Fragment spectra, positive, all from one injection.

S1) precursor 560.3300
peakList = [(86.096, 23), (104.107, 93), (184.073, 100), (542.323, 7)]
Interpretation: Composition C26H52NNaO8P+; not identified further. Class: Glycerophospholipids. Another ion of the same compound would help confirm this. Elutes at 5.2 min.
Fragment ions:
  m/z 542.323 C26H50NNaO7P+ (loss of H2O)
  m/z 104.107 C5H14NO+
  m/z 86.096 C5H12N+

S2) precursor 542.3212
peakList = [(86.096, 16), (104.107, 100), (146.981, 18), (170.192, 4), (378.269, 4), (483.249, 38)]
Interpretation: C26H50NNaO7P+; most likely C26H50NO7P as [M+Na]+. No structure assigned. Class: Glycerophospholipids. Elutes at 6.2 min.
Fragment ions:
  m/z 483.249 C23H41NaO7P+ (loss of C3H9N)
  m/z 146.981 C2H5NaO4P+
  m/z 104.107 C5H14NO+
  m/z 86.096 C5H12N+

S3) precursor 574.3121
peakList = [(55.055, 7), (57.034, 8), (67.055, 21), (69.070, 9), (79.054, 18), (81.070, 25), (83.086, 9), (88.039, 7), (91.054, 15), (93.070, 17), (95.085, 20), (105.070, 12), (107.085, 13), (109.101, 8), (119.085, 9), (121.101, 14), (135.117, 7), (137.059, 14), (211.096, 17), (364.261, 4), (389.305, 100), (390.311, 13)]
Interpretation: Composition C28H49NO9P+; not identified further. Class: Glycerophospholipids. Elutes at 6.3 min.
Fragment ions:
  m/z 389.305 C25H41O3+
  m/z 364.261 C18H39NO4P+
  m/z 211.096 C11H15O4+
  m/z 137.059 C8H9O2+
  m/z 135.117 C10H15+
  m/z 121.101 C9H13+
  m/z 119.085 C9H11+
  m/z 109.101 C8H13+
  m/z 107.085 C8H11+
  m/z 105.070 C8H9+
  m/z 95.085 C7H11+
  m/z 93.070 C7H9+
  m/z 91.054 C7H7+
  m/z 88.039 C3H6NO2+
  m/z 83.086 C6H11+
  m/z 81.070 C6H9+
  m/z 79.054 C6H7+
  m/z 69.070 C5H9+
  m/z 67.055 C5H7+
  m/z 57.034 C3H5O+
  m/z 55.055 C4H7+

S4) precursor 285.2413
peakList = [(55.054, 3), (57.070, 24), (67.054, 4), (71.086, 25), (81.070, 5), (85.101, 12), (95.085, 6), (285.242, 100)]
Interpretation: Composition C17H33O3+; not identified further. Class: Glycerolipids. Elutes at 5.7 min.
Fragment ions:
  m/z 285.242 C17H33O3+ precursor
  m/z 95.085 C7H11+
  m/z 85.101 C6H13+
  m/z 81.070 C6H9+
  m/z 71.086 C5H11+
  m/z 67.054 C5H7+
  m/z 57.070 C4H9+
  m/z 55.054 C4H7+

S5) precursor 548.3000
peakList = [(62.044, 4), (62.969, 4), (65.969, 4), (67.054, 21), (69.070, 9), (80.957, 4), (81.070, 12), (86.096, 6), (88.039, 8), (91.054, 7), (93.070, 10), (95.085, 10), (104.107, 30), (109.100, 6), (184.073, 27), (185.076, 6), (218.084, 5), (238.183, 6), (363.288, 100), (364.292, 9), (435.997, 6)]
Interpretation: [M+H]+ of LPS 20:3, C26H46NO9P. Elutes at 6.1 min.
Fragment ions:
  m/z 363.288 C23H39O3+
  m/z 184.073 C5H15NO4P+
  m/z 109.100 C8H13+
  m/z 104.107 C5H14NO+
  m/z 95.085 C7H11+
  m/z 93.070 C7H9+
  m/z 91.054 C7H7+
  m/z 88.039 C3H6NO2+
  m/z 86.096 C5H12N+
  m/z 81.070 C6H9+
  m/z 69.070 C5H9+
  m/z 67.054 C5H7+

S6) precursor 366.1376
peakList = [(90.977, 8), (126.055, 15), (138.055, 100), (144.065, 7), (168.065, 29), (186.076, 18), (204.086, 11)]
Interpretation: Level 2: Gal.beta.1-4GlcNAc | C14H25NO11 | [M+H-H2O]+ | CC(=O)NC1C(O)OC(CO)C(OC2OC(CO)C(O)C(O)C2O)C1O Could also be Glycan Lacto-N-biose (CC(=O)NC1C(O)OC(CO)C(O)C1OC1OC(CO)C(O)C(O)C1O). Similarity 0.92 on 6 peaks. Elutes at 4.8 min.
Fragment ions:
  m/z 204.086 C8H14NO5+
  m/z 186.076 C8H12NO4+
  m/z 168.065 C8H10NO3+
  m/z 144.065 C6H10NO3+
  m/z 138.055 C7H8NO2+
  m/z 126.055 C6H8NO2+

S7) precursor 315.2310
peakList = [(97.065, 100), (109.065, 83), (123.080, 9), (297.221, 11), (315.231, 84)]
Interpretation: Putatively progesterone (C21H30O2, [M+H]+): CC(=O)C1CCC2C3CCC4=CC(=O)CCC4(C)C3CCC12C Could also be CC(=O)C1CCC2C3CC=C4CC(=O)CCC4(C)C3CCC12C. Elutes at 5.9 min.
Fragment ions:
  m/z 315.231 C21H31O2+ precursor
  m/z 297.221 C21H29O+ (loss of H2O)
  m/z 123.080 C8H11O+
  m/z 109.065 C7H9O+
  m/z 97.065 C6H9O+

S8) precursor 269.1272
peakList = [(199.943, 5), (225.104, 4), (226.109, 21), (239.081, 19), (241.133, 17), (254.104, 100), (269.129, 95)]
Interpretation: C16H17N2O2+; most likely C16H16N2O2 as [M+H]+. No structure assigned. Elutes at 4.7 min.
Fragment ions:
  m/z 269.129 C16H17N2O2+ precursor
  m/z 254.104 C15H14N2O2+•
  m/z 241.133 C15H17N2O+ (loss of CO)
  m/z 239.081 C14H11N2O2+ (loss of C2H6)
  m/z 226.109 C14H14N2O+•
Structure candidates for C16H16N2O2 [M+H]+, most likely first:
  C=C1C=C(C)c2cc3c(C)cc(O)nc3c(O)c2N1C, p=14%
  CC1=CC(C)N2C(=O)C3=C4C(C)=CC(C)N4C(=O)C3=C12, p=8%
  CC1=C(C)CC2=C(C1)C(=O)c1nc(C)c(C)nc1C2=O, p=8%
  CC1(C)C(=O)Nc2cc3c4c([nH]c3cc21)C(=O)CCC4 (in silico), p=3%
  something else, p=67%

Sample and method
Organism or sample type: Mus musculus
Acquired on: Q Exactive
Preparation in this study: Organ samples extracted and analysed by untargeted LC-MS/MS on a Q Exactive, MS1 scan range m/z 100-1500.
Material: lung
Sex: female
Title: ABX 3D Mouse Plates 22-28
